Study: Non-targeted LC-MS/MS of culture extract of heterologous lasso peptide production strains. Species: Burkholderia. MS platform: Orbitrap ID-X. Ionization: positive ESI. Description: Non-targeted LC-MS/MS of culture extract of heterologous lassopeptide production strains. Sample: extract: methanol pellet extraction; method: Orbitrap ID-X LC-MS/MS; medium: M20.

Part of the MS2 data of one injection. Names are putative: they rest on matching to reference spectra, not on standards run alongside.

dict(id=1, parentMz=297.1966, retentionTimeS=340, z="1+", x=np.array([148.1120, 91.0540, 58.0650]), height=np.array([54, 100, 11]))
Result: Ion C19H25N2O+, likely [M+H]+ of C19H24N2O; structure open.
Peak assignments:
- 148.1120 C10H14N+ loss of C9H11NO
- 91.0540 C7H7+
- 58.0650 C3H8N+

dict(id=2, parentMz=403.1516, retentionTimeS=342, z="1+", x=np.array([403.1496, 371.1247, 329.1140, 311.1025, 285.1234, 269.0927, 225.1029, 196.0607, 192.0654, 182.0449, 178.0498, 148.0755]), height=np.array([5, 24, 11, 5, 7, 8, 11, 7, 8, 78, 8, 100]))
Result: Ion C20H23N2O7+, likely [M+H]+ of C20H22N2O7; structure open.
Peak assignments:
- 403.1496 precursor
- 371.1247 C19H19N2O6+ loss of CH4O
- 329.1140 C17H17N2O5+ loss of C3H6O2
- 311.1025 C17H15N2O4+ loss of C3H8O3
- 285.1234 C16H17N2O3+ loss of C4H6O4
- 269.0927 C15H13N2O3+ loss of C5H10O4
- 225.1029 C14H13N2O+ loss of C6H10O6
- 196.0607 C9H10NO4+
- 192.0654 C10H10NO3+
- 182.0449 C8H8NO4+
- 178.0498 C9H8NO3+
- 148.0755 C9H10NO+

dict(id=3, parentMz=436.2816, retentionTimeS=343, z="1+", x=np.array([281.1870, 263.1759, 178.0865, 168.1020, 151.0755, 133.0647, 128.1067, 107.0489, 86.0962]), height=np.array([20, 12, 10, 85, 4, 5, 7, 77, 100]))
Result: Ion C23H38N3O5+, likely [M+H]+ of C23H37N3O5; structure open. Class: Carboxylic acids and derivatives.
Peak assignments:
- 281.1870 C15H25N2O3+ loss of C8H13NO2
- 263.1759 C15H23N2O2+ loss of C8H15NO3
- 178.0865 C10H12NO2+
- 168.1020 C9H14NO2+
- 151.0755 C9H11O2+
- 133.0647 C9H9O+
- 128.1067 C7H14NO+
- 107.0489 C7H7O+
- 86.0962 C5H12N+

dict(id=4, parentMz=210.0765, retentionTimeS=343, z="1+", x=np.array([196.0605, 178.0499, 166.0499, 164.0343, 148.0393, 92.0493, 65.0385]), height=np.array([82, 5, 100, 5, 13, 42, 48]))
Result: The ion is C10H12NO4+.
Peak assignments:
- 196.0605 C9H10NO4+ loss of CH2
- 178.0499 C9H8NO3+ loss of CH4O
- 166.0499 C8H8NO3+ loss of C2H4O
- 164.0343 C8H6NO3+ loss of C2H6O
- 148.0393 C8H6NO2+ loss of C2H6O2
- 92.0493 C6H6N+ loss of C4H6O4
- 65.0385 C5H5+ loss of C5H7NO4

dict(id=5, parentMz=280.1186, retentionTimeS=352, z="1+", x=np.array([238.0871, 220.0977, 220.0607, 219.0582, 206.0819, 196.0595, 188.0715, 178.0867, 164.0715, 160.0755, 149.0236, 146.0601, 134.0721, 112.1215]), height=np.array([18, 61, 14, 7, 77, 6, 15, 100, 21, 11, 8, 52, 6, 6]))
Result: The ion is C14H18NO5+.
Peak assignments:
- 220.0977 C12H14NO3+ loss of C2H4O2
- 220.0607 C11H10NO4+ loss of C3H8O
- 206.0819 C11H12NO3+ loss of C3H6O2
- 196.0595 C9H10NO4+ loss of C5H8O
- 188.0715 C11H10NO2+ loss of C3H8O3
- 178.0867 C10H12NO2+ loss of C4H6O3
- 164.0715 C9H10NO2+ loss of C5H8O3
- 160.0755 C10H10NO+ loss of C4H8O4
- 149.0236 C8H5O3+ loss of C6H13NO2
- 146.0601 C9H8NO+ loss of C5H10O4

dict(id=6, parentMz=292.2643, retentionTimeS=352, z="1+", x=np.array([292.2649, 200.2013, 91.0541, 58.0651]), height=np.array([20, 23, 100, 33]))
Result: Ion C19H34NO+, likely [M]+ of C19H34NO; structure open. Class: Benzene and substituted derivatives.
Candidates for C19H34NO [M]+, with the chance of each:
- 0.22 C[N+](C)(CCCCCCCCCCO)Cc1ccccc1 (in silico)
- 0.78 other
Peak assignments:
- 292.2649 precursor
- 200.2013 C12H26NO+ loss of C7H8
- 91.0541 C7H7+
- 58.0651 C3H8N+

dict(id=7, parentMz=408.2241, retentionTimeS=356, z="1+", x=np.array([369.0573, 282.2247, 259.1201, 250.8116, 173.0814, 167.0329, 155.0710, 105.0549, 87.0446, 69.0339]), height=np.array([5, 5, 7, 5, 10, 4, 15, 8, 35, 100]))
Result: Ion C18H34NO9+, likely [M+NH4]+ of C18H30O9; structure open. Class: Carboxylic acids and derivatives.
Candidates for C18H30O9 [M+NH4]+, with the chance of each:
- 0.21 CCOC(=O)CC(C)OC(=O)CC(C)OC(=O)CC(C)OC(=O)CC(C)O (in silico)
- 0.79 other
Peak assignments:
- 173.0814 C8H13O4+
- 167.0329 C8H7O4+
- 155.0710 C8H11O3+
- 105.0549 C4H9O3+
- 87.0446 C4H7O2+
- 69.0339 C4H5O+

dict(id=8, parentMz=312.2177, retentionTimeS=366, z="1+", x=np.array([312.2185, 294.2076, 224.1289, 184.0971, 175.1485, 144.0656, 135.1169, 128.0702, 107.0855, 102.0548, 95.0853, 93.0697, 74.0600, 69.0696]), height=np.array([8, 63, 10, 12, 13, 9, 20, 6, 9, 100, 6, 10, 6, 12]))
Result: The ion is C17H30NO4+.
Peak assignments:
- 312.2185 precursor
- 294.2076 C17H28NO3+ loss of H2O
- 224.1289 C12H18NO3+ loss of C5H12O
- 184.0971 C9H14NO3+ loss of C8H16O
- 175.1485 C13H19+ loss of C4H11NO4
- 144.0656 C6H10NO3+ loss of C11H20O
- 135.1169 C10H15+ loss of C7H15NO4
- 128.0702 C6H10NO2+ loss of C11H20O2
- 107.0855 C8H11+
- 102.0548 C4H8NO2+
- 95.0853 C7H11+
- 93.0697 C7H9+
- 74.0600 C3H8NO+
- 69.0696 C5H9+

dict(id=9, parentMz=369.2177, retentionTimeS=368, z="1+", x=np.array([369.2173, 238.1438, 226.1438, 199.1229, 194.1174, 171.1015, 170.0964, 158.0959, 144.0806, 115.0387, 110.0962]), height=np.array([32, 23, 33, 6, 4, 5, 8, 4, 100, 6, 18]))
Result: Putatively Hirsutine (C22H28N2O3, [M+H]+): CCC1CN2CCc3c([nH]c4ccccc34)C2CC1C(=COC)C(=O)OC. (Corynanthean-type alkaloids).
Peak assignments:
- 369.2173 precursor
- 238.1438 C13H20NO3+ loss of C9H9N
- 226.1438 C12H20NO3+ loss of C10H9N
- 199.1229 C13H15N2+ loss of C9H14O3
- 194.1174 C11H16NO2+ loss of C11H13NO
- 171.1015 C9H15O3+ loss of C13H14N2
- 170.0964 C12H12N+ loss of C10H17NO3
- 158.0959 C11H12N+
- 144.0806 C10H10N+
- 115.0387 C5H7O3+ from *C(=COC)C(=O)OC
- 110.0962 C7H12N+

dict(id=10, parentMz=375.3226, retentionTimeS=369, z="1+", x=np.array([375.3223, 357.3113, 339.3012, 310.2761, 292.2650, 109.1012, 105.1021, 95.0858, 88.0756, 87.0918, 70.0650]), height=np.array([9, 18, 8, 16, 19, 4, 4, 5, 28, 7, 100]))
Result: Ion C20H43N2O4+, likely [M+H]+ of C20H42N2O4; structure open.
Peak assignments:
- 375.3223 precursor
- 357.3113 C20H41N2O3+ loss of H2O
- 339.3012 C20H39N2O2+ loss of 2 H2O
- 109.1012 C8H13+
- 105.1021 C4H13N2O+
- 95.0858 C7H11+
- 88.0756 C4H10NO+
- 87.0918 C4H11N2+
- 70.0650 C4H8N+

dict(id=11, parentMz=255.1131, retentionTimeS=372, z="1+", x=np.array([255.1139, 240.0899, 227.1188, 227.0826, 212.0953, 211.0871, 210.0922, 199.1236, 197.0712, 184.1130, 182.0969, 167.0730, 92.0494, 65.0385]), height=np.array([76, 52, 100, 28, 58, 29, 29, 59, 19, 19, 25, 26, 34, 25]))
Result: The ion is C15H15N2O2+.
Peak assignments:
- 255.1139 precursor
- 240.0899 C14H12N2O2+•
- 227.1188 C14H15N2O+ loss of CO
- 212.0953 C13H12N2O+•
- 211.0871 C13H11N2O+ loss of C2H4O
- 210.0922 C14H12NO+ loss of CH3NO
- 199.1236 C13H15N2+ loss of C2O2
- 197.0712 C12H9N2O+ loss of C3H6O
- 184.1130 C13H14N+ loss of C2HNO2
- 182.0969 C13H12N+ loss of C2H3NO2
- 167.0730 C12H9N+•
- 92.0494 C6H6N+ loss of C9H9NO2
- 65.0385 C5H5+ loss of C10H10N2O2

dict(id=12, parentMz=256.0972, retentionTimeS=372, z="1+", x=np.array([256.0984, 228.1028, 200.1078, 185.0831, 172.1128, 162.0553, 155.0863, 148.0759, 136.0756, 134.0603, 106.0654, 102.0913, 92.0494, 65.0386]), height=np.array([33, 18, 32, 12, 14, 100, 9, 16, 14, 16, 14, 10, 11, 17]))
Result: The ion is C15H14NO3+.
Peak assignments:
- 256.0984 precursor
- 228.1028 C14H14NO2+ loss of CO
- 200.1078 C13H14NO+ loss of C2O2
- 185.0831 C12H11NO+•
- 172.1128 C12H14N+ loss of C3O3
- 162.0553 C9H8NO2+ loss of C6H6O
- 155.0863 C12H11+ loss of C3H3NO3
- 148.0759 C9H10NO+ loss of C6H4O2
- 136.0756 C8H10NO+ loss of C7H4O2
- 134.0603 C8H8NO+ loss of C7H6O2
- 106.0654 C7H8N+ loss of C8H6O3
- 92.0494 C6H6N+ loss of C9H8O3
- 65.0386 C5H5+ loss of C10H9NO3

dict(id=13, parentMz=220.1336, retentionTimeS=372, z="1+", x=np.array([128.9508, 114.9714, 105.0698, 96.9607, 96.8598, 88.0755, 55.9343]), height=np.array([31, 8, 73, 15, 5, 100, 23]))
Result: Ion C13H18NO2+, likely [M+H]+ of C13H17NO2; structure open.
Candidates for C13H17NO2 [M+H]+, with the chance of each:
- 0.20 2-(4-methylphenyl)-1-morpholin-4-ylethanone, Cc1ccc(CC(=O)N2CCOCC2)cc1
- 0.12 1-morpholin-4-yl-3-phenylpropan-1-one, O=C(CCc1ccccc1)N1CCOCC1
- 0.68 other
Peak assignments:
- 105.0698 C8H9+ loss of C5H9NO2
- 88.0755 C4H10NO+ loss of C9H8O

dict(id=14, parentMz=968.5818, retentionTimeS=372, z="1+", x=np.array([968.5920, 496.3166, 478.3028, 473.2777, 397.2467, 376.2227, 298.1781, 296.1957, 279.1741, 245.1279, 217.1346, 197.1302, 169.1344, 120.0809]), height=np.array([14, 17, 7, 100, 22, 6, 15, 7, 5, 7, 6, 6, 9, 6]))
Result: The ion is C49H78N9O11+. Class: Polypeptides.
Peak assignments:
- 968.5920 precursor
- 298.1781 C15H20N7+
- 279.1741 C20H23O+
- 245.1279 C14H17N2O2+
- 169.1344 C9H17N2O+
- 120.0809 C8H10N+

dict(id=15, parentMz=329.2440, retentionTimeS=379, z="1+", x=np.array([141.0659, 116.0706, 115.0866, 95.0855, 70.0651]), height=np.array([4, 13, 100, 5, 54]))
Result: Ion C17H33N2O4+, likely [M+H]+ of C17H32N2O4; structure open. Class: Carboxylic acids and derivatives.
Peak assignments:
- 141.0659 C6H9N2O2+ loss of C11H24O2
- 116.0706 C5H10NO2+
- 115.0866 C5H11N2O+
- 95.0855 C7H11+
- 70.0651 C4H8N+

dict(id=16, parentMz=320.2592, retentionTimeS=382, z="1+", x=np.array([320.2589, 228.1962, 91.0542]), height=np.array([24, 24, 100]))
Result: Ion C20H34NO2+, likely [M]+ of C20H34NO2; structure open. Class: Benzene and substituted derivatives.
Candidates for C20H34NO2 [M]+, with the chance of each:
- 0.17 C[N+](C)(CCCCCCCCCCC(=O)O)Cc1ccccc1 (in silico)
- 0.83 other
Peak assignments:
- 320.2589 precursor
- 228.1962 C13H26NO2+ loss of C7H8
- 91.0542 C7H7+

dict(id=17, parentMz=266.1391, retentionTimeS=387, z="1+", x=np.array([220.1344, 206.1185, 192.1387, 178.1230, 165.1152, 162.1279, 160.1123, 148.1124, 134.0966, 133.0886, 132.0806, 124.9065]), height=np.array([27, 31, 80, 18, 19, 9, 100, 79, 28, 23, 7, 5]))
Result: [M+H]+ of C14H19NO4; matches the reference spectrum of c1ccc(C)c(N(C(=O)COC)C(C)C(=O)O)c1C. Stereochemistry is not determined.
Peak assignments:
- 192.1387 C12H18NO+ loss of C2H2O3
- 178.1230 C11H16NO+ loss of C3H4O3
- 165.1152 C10H15NO+•
- 162.1279 C11H16N+ loss of C3H4O4
- 160.1123 C11H14N+ loss of C3H6O4
- 148.1124 C10H14N+ loss of C4H6O4
- 134.0966 C9H12N+ loss of C5H8O4
- 132.0806 C9H10N+ loss of C5H10O4

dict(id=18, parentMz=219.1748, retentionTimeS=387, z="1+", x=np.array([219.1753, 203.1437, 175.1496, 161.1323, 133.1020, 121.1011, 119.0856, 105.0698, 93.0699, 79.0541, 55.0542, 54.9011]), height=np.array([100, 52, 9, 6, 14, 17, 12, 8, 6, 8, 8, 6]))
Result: The ion is C15H23O+. Class: Benzene and substituted derivatives.
Peak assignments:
- 219.1753 precursor
- 203.1437 C14H19O+ loss of CH4
- 161.1323 C12H17+ loss of C3H6O
- 133.1020 C10H13+ loss of C5H10O
- 121.1011 C9H13+ loss of C6H10O
- 119.0856 C9H11+ loss of C6H12O
- 105.0698 C8H9+ loss of C7H14O
- 93.0699 C7H9+ loss of C8H14O
- 79.0541 C6H7+ loss of C9H16O
- 55.0542 C4H7+ loss of C11H16O

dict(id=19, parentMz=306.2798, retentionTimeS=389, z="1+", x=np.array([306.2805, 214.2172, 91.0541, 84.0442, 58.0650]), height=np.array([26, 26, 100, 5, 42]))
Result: Ion C20H36NO+, likely [M]+ of C20H36NO; structure open. Class: Benzene and substituted derivatives.
Candidates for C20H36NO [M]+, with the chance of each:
- 0.07 CCCCCCCCCCCC[N+](C)(O)Cc1ccccc1 (in silico)
- 0.06 C[N+](C)(CCCCCCCCCCCO)Cc1ccccc1 (in silico)
- 0.87 other
Peak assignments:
- 306.2805 precursor
- 214.2172 C13H28NO+ loss of C7H8
- 91.0541 C7H7+
- 84.0442 C4H6NO+
- 58.0650 C3H8N+

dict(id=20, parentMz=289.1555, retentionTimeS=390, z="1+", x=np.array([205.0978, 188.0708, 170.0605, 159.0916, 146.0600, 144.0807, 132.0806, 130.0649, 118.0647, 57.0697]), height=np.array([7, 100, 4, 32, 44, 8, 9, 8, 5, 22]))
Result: [M+H]+, C16H20N2O3, CCCCC(=O)NC(Cc1c[nH]c2ccccc12)C(=O)O, Trp-C5:0 [level 2].
Peak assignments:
- 205.0978 C11H13N2O2+ from *NC(Cc1c[nH]c2ccccc12)C(=O)O
- 188.0708 C11H10NO2+ from *C(Cc1c[nH]c2ccccc12)C(=O)O
- 170.0605 C11H8NO+ loss of C5H13NO2
- 159.0916 C10H11N2+ tryptophan immonium
- 146.0600 C9H8NO+ loss of C7H13NO2
- 144.0807 C10H10N+ loss of C6H11NO3
- 132.0806 C9H10N+ from *Cc1c[nH]c2ccccc12
- 130.0649 C9H8N+ indolylmethyl (quinolinium)
- 118.0647 C8H8N+ from *c1c[nH]c2ccccc12
- 57.0697 C4H9+ from *CCCC

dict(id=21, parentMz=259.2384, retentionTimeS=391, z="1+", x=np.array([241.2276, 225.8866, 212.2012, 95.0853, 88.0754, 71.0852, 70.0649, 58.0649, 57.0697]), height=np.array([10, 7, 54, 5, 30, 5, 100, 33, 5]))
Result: Ion C14H31N2O2+, likely [M+H]+ of C14H30N2O2; structure open.
Peak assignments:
- 241.2276 C14H29N2O+ loss of H2O
- 212.2012 C13H26NO+ loss of CH5NO
- 95.0853 C7H11+ loss of C7H20N2O2
- 88.0754 C4H10NO+ loss of C10H21NO
- 71.0852 C5H11+ loss of C9H20N2O2
- 70.0649 C4H8N+ loss of C10H23NO2
- 58.0649 C3H8N+
- 57.0697 C4H9+

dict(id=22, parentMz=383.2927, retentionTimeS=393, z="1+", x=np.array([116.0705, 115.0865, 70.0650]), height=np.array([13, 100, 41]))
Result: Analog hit: FA 16:1 amide of ornithine | [M+H]+ | delta +13.9793 | +O -H2. So [M+H]+ of C21H38N2O4. Reads as CH2 oxidized to a carbonyl.
Peak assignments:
- 116.0705 C5H10NO2+
- 115.0865 C5H11N2O+
- 70.0650 C4H8N+

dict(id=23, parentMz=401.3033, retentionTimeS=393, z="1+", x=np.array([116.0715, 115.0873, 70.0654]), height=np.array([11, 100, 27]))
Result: Ion C21H41N2O5+, likely [M+H]+ of C21H40N2O5; structure open.
Peak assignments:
- 116.0715 C5H10NO2+
- 115.0873 C5H11N2O+
- 70.0654 C4H8N+

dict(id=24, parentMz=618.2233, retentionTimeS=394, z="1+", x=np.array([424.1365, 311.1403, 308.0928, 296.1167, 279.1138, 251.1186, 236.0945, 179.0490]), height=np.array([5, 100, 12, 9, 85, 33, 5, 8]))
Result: Ion C28H36N5O9S+, likely [M+H]+ of C28H35N5O9S; structure open. Class: Carboxylic acids and derivatives.
Peak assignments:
- 236.0945 C9H18NO4S+

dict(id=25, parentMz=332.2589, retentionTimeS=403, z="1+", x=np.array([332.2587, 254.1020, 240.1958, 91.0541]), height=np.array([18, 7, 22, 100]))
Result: The ion is C21H34NO2+.
Peak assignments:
- 332.2587 precursor
- 240.1958 C14H26NO2+ loss of C7H8
- 91.0541 C7H7+

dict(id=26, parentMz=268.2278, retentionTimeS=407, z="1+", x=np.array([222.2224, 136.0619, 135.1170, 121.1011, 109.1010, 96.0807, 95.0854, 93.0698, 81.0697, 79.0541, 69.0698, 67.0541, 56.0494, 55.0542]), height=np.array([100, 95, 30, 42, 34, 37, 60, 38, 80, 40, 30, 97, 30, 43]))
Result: The ion is C16H30NO2+.
Peak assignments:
- 222.2224 C15H28N+ loss of CH2O2
- 135.1170 C10H15+ loss of C6H15NO2
- 121.1011 C9H13+ loss of C7H17NO2
- 109.1010 C8H13+ loss of C8H17NO2
- 96.0807 C6H10N+ loss of C10H20O2
- 95.0854 C7H11+ loss of C9H19NO2
- 93.0698 C7H9+ loss of C9H21NO2
- 81.0697 C6H9+ loss of C10H21NO2
- 79.0541 C6H7+ loss of C10H23NO2
- 69.0698 C5H9+ loss of C11H21NO2
- 67.0541 C5H7+
- 56.0494 C3H6N+
- 55.0542 C4H7+

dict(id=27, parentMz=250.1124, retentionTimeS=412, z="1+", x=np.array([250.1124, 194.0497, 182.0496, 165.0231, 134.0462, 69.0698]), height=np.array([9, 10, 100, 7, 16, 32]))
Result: Ion C11H16N5S+, likely [M+H]+ of C11H15N5S; structure open. Class: Imidazopyrimidines.
Candidates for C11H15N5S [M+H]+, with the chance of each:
- 0.34 N-(3-methylbut-2-enyl)-2-methylsulfanyl-7H-purin-6-amine, CSc1nc(NCC=C(C)C)c2[nH]cnc2n1
- 0.66 other
Peak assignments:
- 250.1124 precursor
- 194.0497 C7H8N5S+ loss of C4H8
- 182.0496 C6H8N5S+ loss of C5H8
- 165.0231 C6H5N4S+ loss of C5H11N
- 134.0462 C5H4N5+ loss of C6H12S
- 69.0698 C5H9+ loss of C6H7N5S

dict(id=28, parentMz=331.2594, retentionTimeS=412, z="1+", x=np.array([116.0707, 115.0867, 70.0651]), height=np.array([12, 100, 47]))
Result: Tentative: 3-hydroxylauroyl ornithine (C17H34N2O4, [M+H]+), CCCCCCCCCC(O)CC(=O)NC(CCCN)C(=O)O, or a close isomer. Chain isomers are possible.
Peak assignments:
- 116.0707 C5H10NO2+
- 115.0867 C5H11N2O+
- 70.0651 C4H8N+

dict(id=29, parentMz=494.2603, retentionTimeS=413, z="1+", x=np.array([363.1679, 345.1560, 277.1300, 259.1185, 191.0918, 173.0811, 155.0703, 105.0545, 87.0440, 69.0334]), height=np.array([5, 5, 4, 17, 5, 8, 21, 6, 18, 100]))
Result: Ion C22H40NO11+, likely [M+NH4]+ of C22H36O11; structure open.
Candidates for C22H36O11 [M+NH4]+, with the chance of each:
- 0.22 CCOC(=O)CC(C)OC(=O)CC(C)OC(=O)CC(C)OC(=O)CC(C)OC(=O)CC(C)O (in silico)
- 0.78 other
Peak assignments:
- 259.1185 C12H19O6+
- 191.0918 C8H15O5+
- 173.0811 C8H13O4+
- 155.0703 C8H11O3+
- 105.0545 C4H9O3+
- 87.0440 C4H7O2+
- 69.0334 C4H5O+

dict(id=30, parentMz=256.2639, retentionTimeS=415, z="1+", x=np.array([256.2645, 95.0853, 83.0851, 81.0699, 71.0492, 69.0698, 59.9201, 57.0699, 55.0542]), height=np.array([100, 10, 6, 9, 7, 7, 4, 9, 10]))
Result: The ion is C16H34NO+.
Peak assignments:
- 256.2645 precursor
- 95.0853 C7H11+ loss of C9H23NO
- 83.0851 C6H11+ loss of C10H23NO
- 81.0699 C6H9+ loss of C10H25NO
- 71.0492 C4H7O+ loss of C12H27N
- 69.0698 C5H9+ loss of C11H25NO
- 57.0699 C4H9+ loss of C12H25NO
- 55.0542 C4H7+

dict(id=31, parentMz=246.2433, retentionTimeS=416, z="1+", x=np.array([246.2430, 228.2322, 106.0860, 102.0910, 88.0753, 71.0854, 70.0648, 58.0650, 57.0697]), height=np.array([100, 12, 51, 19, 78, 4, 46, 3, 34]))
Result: The ion is C14H32NO2+.
Peak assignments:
- 246.2430 precursor
- 228.2322 C14H30NO+ loss of H2O
- 71.0854 C5H11+ loss of C9H21NO2
- 57.0697 C4H9+ loss of C10H23NO2

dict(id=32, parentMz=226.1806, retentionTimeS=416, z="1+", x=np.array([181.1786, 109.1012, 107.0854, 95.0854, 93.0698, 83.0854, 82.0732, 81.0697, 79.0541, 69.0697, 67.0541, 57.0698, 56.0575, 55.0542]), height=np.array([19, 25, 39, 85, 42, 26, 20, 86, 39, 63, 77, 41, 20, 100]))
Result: The ion is C13H24NO2+.
Peak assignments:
- 109.1012 C8H13+ loss of C5H11NO2
- 107.0854 C8H11+ loss of C5H13NO2
- 95.0854 C7H11+ loss of C6H13NO2
- 93.0698 C7H9+ loss of C6H15NO2
- 83.0854 C6H11+ loss of C7H13NO2
- 81.0697 C6H9+ loss of C7H15NO2
- 79.0541 C6H7+ loss of C7H17NO2
- 69.0697 C5H9+ loss of C8H15NO2
- 67.0541 C5H7+ loss of C8H17NO2
- 57.0698 C4H9+ loss of C9H15NO2
- 55.0542 C4H7+ loss of C9H17NO2

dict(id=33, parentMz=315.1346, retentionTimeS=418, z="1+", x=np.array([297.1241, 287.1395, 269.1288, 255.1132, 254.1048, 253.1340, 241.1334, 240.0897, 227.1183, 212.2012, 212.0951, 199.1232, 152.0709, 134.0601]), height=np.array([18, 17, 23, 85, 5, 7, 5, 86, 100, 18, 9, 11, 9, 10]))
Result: Ion C17H19N2O4+, likely [M+H]+ of C17H18N2O4; structure open.
Peak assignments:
- 297.1241 C17H17N2O3+ loss of H2O
- 287.1395 C16H19N2O3+ loss of CO
- 269.1288 C16H17N2O2+ loss of CH2O2
- 255.1132 C15H15N2O2+ loss of C2H4O2
- 253.1340 C16H17N2O+ loss of CH2O3
- 241.1334 C15H17N2O+ loss of C2H2O3
- 240.0897 C14H12N2O2+•
- 227.1183 C14H15N2O+ loss of C3H4O3
- 199.1232 C13H15N2+ loss of C4H4O4
- 152.0709 C8H10NO2+ loss of C9H9NO2
- 134.0601 C8H8NO+ loss of C9H11NO3
